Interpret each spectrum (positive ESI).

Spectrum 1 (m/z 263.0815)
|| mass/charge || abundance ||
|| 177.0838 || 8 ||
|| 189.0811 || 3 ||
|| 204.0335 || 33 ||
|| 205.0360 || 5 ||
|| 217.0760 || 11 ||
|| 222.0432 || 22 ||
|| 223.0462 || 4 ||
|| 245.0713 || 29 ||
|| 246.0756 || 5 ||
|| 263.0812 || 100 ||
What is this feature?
C13H12FN2O3+; most likely C13H11FN2O3 as [M+H]+. No structure assigned. Likely class: Quinolines and derivatives. Retention time: 211 s.
Peak assignments: 189.0811 C11H10FN2+ (loss of C2H2O3); 217.0760 C12H10FN2O+ (loss of CH2O2); 245.0713 C13H10FN2O2+ (loss of H2O); 263.0812 precursor
Chance of each structure for C13H11FN2O3 [M+H]+: Nc1cc2c(cc1F)c(=O)c(C(=O)O)cn2C1CC1, p=0.38; not listed, p=0.62

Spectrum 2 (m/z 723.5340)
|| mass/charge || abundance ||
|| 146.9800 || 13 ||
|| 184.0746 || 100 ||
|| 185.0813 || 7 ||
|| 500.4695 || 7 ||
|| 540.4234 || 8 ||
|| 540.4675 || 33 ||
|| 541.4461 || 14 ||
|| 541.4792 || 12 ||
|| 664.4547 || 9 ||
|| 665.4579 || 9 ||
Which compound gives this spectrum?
Ion formula C39H77N2NaO6P+; adduct and structure open. Likely class: Sphingolipids. Retention time: 487 s.
Peak assignments: 665.4579 C35H67N2NaO6P+ (loss of C4H10)

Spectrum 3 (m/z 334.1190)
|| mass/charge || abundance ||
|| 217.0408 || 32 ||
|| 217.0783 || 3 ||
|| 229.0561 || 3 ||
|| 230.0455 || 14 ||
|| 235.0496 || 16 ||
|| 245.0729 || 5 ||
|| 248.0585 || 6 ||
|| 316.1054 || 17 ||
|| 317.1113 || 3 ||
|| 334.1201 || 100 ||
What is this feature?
C16H17FN3O4+; most likely C16H16FN3O4 as [M+H]+. No structure assigned. Likely class: Quinolines and derivatives. Retention time: 209 s.
Peak assignments: 217.0783 C12H10FN2O+; 230.0455 C12H8NO4+; 334.1201 precursor
Chance of each structure for C16H16FN3O4 [M+H]+: O=CNCCNc1cc2c(cc1F)c(=O)c(C(=O)O)cn2C1CC1 (in silico), p=0.11; CCn1cc(C(=O)O)c(=O)c2cc(F)c(N3CCNC(=O)C3)cc21, p=0.04; not listed, p=0.85

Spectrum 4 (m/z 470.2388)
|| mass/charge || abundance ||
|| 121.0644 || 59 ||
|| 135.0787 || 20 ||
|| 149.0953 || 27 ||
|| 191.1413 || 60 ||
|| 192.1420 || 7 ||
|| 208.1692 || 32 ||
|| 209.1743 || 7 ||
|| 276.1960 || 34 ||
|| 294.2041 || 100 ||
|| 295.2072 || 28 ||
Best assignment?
C23H36NO9+; most likely C23H35NO9 as [M+H]+. No structure assigned. Retention time: 245 s.
Peak assignments: 121.0644 C8H9O+; 149.0953 C10H13O+; 191.1413 C13H19O+; 208.1692 C13H22NO+; 276.1960 C17H26NO2+; 294.2041 C17H28NO3+

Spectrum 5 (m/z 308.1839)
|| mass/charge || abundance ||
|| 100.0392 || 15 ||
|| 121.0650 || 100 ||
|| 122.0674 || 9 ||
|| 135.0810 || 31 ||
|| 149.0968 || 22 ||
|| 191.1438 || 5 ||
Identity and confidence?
C17H26NO4+; most likely C17H25NO4 as [M+H]+. No structure assigned. Retention time: 276 s.
Peak assignments: 100.0392 C4H6NO2+; 121.0650 C8H9O+; 135.0810 C9H11O+; 149.0968 C10H13O+; 191.1438 C13H19O+

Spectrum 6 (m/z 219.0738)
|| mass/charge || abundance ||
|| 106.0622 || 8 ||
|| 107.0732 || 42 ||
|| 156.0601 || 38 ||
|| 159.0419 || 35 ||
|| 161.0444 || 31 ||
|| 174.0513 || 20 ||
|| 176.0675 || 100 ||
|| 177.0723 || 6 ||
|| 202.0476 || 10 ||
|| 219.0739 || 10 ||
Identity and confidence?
C9H10F3N2O+; most likely C9H9F3N2O as [M+H]+. No structure assigned. Likely class: Benzene and substituted derivatives. Retention time: 229 s.
Peak assignments: 159.0419 C8H6F3+ (loss of CH4N2O); 174.0513 C8H7F3N+ (loss of CH3NO); 176.0675 C8H9F3N+ (loss of HNCO); 202.0476 C9H7F3NO+ (loss of NH3); 219.0739 precursor
Chance of each structure for C9H9F3N2O [M+H]+: [2-methyl-5-(trifluoromethyl)phenyl]urea, Cc1ccc(C(F)(F)F)cc1NC(N)=O, p=0.18; not listed, p=0.82

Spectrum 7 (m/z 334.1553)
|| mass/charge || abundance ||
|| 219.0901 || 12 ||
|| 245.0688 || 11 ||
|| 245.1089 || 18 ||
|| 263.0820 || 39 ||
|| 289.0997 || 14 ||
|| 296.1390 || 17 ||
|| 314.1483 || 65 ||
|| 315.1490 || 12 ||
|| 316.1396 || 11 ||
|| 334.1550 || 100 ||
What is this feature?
C17H21FN3O3+; most likely C17H20FN3O3 as [M+H]+. No structure assigned. Likely class: Quinolines and derivatives. Retention time: 171 s.
Peak assignments: 219.0901 C15H11N2+; 263.0820 C13H12FN2O3+ (loss of C4H9N); 289.0997 C15H14FN2O3+ (loss of C2H7N); 314.1483 C17H20N3O3+ (loss of HF); 334.1550 precursor
Chance of each structure for C17H20FN3O3 [M+H]+: CCNCCNc1cc2c(cc1F)c(=O)c(C(=O)O)cn2C1CC1, p=0.50; Cc1c(F)c(NCC(C)N)cc2c1c(=O)c(C(=O)O)cn2C1CC1, p=0.03; not listed, p=0.47

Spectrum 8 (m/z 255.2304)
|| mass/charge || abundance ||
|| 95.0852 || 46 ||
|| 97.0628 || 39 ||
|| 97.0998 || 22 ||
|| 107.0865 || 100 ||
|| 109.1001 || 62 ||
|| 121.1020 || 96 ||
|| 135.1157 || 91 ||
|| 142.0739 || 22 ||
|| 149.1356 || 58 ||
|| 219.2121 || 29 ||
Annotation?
Ion formula C16H31O2+; adduct and structure open. Retention time: 423 s.
Peak assignments: 95.0852 C7H11+; 97.0998 C7H13+; 107.0865 C8H11+; 109.1001 C8H13+; 121.1020 C9H13+; 135.1157 C10H15+; 219.2121 C16H27+ (loss of 2 H2O)

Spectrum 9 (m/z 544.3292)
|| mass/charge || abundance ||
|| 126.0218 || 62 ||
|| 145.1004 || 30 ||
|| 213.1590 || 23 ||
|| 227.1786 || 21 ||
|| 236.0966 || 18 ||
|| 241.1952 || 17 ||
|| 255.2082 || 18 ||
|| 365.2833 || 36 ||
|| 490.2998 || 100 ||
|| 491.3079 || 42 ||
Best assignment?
C28H50NO7S+; most likely C28H49NO7S as [M+H]+. No structure assigned. Likely class: Steroids and steroid derivatives. Retention time: 286 s.
Peak assignments: 126.0218 C2H8NO3S+; 145.1004 C11H13+; 227.1786 C17H23+; 236.0966 C9H18NO4S+; 241.1952 C18H25+; 255.2082 C19H27+; 365.2833 C26H37O+; 490.2998 C28H44NO4S+ (loss of 3 H2O)
Chance of each structure for C28H49NO7S [M+H]+: CC(CCCCC(=O)NCCS(=O)(=O)O)C1CCC2C3C(O)CC4CC(O)CCC4(C)C3CC(O)C12C (in silico), p=0.10; CC(CC(C)C1CCC2C3C(O)C(C)C4CC(O)CCC4(C)C3CC(O)C12C)C(=O)NCCS(=O)(=O)O, p=0.09; CCC1C(O)C2C3CCC(C(C)CCC(=O)NCCS(=O)(=O)O)C3(C)CC(O)C2C2(C)CCC(O)CC12, p=0.06; CC(CCCCC(=O)NCCS(=O)(=O)O)C1C(O)CC2C3C(O)CC4CC(O)CCC4(C)C3CCC21C (in silico), p=0.03; not listed, p=0.72

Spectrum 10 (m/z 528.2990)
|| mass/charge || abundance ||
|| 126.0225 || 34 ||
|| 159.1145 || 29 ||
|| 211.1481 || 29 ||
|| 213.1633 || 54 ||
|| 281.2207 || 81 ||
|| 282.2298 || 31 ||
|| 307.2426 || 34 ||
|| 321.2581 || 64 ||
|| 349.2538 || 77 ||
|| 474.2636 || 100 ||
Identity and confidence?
Ion formula C27H46NO7S+; adduct and structure open. Likely class: Steroids and steroid derivatives. Retention time: 278 s.
Peak assignments: 126.0225 C2H8NO3S+; 211.1481 C16H19+; 213.1633 C16H21+; 307.2426 C20H35S+

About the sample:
Source given for the study: animalia
Mass spectrometer: maXis
Preparation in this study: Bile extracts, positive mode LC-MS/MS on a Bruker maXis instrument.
Method: positive mode LC-MS/MS, maXis
Material: bile
Project: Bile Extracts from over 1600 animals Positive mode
